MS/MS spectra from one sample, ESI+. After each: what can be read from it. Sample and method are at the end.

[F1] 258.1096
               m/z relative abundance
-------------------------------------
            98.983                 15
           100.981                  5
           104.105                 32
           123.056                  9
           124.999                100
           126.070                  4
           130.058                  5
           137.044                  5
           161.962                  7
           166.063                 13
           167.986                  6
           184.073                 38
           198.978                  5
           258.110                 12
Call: Peaks explained: 184.073 C5H15NO4P+, 124.999 C2H6O4P+. Ion formula C8H21NO6P+; adduct and structure open. (p = 0.96). RT = 0.3 min

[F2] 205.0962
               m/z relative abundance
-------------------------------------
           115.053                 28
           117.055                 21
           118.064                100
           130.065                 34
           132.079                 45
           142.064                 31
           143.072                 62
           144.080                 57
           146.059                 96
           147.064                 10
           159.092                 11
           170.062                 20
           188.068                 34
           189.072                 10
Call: Peaks explained: 146.059 C9H8NO+, 144.080 C10H10N+, 118.064 C8H8N+. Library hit: Tryptophan; C11H12N2O2; [M+H]+; NC(Cc1c[nH]c2ccccc12)C(=O)O. RT = 0.9 min

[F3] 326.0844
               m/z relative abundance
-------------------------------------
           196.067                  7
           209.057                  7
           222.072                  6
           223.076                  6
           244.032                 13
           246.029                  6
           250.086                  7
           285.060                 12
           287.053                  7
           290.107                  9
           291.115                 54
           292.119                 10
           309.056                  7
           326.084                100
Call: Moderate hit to Midazolam, Cc1ncc2n1-c1ccc(Cl)cc1C(c1ccccc1F)=NC2; C18H13ClFN3 as [M+H]+. The formula is firmer than the structure. RT = 5.0 min

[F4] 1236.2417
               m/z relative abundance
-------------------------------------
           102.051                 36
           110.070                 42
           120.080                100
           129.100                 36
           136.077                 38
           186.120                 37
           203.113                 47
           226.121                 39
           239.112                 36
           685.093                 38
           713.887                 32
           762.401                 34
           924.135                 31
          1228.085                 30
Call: Unassigned. RT = 6.8 min

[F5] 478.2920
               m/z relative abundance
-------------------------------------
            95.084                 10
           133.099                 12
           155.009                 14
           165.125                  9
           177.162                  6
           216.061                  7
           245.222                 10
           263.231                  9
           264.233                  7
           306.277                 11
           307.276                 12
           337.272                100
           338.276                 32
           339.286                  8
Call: Peaks explained: 339.286 C21H39O3+, 337.272 C21H37O3+, 306.277 C20H36NO+, 264.233 C17H30NO+, 155.009 C3H8O5P+, 95.084 C7H11+. Fragments are those of a lysophosphatidylethanolamine. Mass fits LPE 18:2, C23H44NO7P, as [M+H]+. RT = 8.4 min

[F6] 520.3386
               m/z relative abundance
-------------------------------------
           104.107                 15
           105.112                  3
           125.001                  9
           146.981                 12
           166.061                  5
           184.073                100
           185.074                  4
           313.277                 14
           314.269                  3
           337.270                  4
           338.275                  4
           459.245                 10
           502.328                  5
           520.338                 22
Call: Fragments: 184.073 C5H15NO4P+, 104.107 C5H14NO+. Ion C26H51NO7P+, likely [M+H]+ of C26H50NO7P; structure open. (p = 0.97). RT = 8.5 min

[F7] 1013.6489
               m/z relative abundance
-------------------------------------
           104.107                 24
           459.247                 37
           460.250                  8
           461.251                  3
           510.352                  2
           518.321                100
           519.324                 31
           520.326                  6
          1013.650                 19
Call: Ion formula C48H100N2NaO14P2+; adduct and structure open. Class: Glycerophospholipids. (p = 0.99). RT = 8.6 min

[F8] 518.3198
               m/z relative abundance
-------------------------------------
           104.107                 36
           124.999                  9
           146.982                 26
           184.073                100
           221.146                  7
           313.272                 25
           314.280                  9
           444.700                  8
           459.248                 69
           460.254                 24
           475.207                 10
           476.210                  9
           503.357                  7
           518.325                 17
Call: Fragments: 459.248 C21H41NaO7P+, 104.107 C5H14NO+. Ion formula C24H50NNaO7P+; adduct and structure open. Class: Glycerophospholipids. (p = 0.97). RT = 8.8 min

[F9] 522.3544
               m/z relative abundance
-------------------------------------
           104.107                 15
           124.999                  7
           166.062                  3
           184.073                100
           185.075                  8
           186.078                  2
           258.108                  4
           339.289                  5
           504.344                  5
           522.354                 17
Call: Level 3: LPC 18:1 | C26H52NO7P | [M+H]+. RT = 8.9 min

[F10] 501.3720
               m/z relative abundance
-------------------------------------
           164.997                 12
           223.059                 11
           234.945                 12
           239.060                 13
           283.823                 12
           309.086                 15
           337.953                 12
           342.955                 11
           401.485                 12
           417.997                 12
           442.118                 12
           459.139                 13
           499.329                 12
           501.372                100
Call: Unassigned. RT = 10.5 min

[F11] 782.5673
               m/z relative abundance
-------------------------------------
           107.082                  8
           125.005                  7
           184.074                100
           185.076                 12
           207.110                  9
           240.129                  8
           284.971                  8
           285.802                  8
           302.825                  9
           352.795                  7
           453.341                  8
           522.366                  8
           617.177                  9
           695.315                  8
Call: Ion formula C42H82NNaO8P+; adduct and structure open. Class: Glycerophospholipids. Another ion of the same compound would help confirm this. (p = 0.97). RT = 13.1 min

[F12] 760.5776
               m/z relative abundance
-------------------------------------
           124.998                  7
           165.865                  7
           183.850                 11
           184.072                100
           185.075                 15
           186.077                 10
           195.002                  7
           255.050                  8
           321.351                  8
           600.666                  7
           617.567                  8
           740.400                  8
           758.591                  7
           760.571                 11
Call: [M+H]+ of PC 34:1, C42H82NO8P. (p = 0.99). RT = 13.1 min

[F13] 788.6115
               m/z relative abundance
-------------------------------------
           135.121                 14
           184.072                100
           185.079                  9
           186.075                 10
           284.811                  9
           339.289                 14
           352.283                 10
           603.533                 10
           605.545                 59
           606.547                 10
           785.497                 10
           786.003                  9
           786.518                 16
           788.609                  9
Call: Peaks explained: 339.289 C21H39O3+, 184.072 C5H15NO4P+. phosphatidylcholine; PC 36:1; C44H86NO8P; [M+H]+. RT = 13.3 min

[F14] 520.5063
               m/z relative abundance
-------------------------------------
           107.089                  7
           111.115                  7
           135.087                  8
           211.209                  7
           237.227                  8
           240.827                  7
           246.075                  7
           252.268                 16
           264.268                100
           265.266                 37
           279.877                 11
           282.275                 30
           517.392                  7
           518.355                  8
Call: Peaks explained: 264.268 C18H34N+, 252.268 C17H34N+. Head-group and chain ions give ceramide: Cer 18:1;O2/16:0, C34H67NO3, [M+H-H2O]+. RT = 13.7 min

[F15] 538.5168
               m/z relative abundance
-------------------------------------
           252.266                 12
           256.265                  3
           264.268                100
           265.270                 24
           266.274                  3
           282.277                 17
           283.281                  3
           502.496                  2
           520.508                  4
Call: Fragments: 520.508 C34H66NO2+, 282.277 C18H36NO+, 264.268 C18H34N+, 252.266 C17H34N+. ceramide; Cer 18:1;O2/16:0; C34H67NO3; [M+H]+. RT = 13.7 min

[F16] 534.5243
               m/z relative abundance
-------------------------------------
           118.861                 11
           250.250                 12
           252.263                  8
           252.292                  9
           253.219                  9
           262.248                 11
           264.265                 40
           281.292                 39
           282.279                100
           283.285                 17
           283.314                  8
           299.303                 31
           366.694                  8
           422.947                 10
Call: Level 3: Cer 35:1;O2 | C35H69NO3 | [M+H-H2O]+. RT = 13.9 min

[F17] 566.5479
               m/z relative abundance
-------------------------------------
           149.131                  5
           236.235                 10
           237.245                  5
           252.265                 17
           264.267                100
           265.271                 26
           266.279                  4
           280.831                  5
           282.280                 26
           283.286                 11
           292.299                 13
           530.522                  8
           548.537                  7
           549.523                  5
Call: Fragments: 282.280 C18H36NO+, 264.267 C18H34N+. Cer 18:1;O2/18:0, C36H71NO3, [M+H]+; ceramide by its class-specific fragments. RT = 14.1 min

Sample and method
Sample origin: Homo sapiens
Acquired on: maXis
Sample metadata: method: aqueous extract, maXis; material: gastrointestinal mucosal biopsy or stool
Project: Human dataset
MassIVE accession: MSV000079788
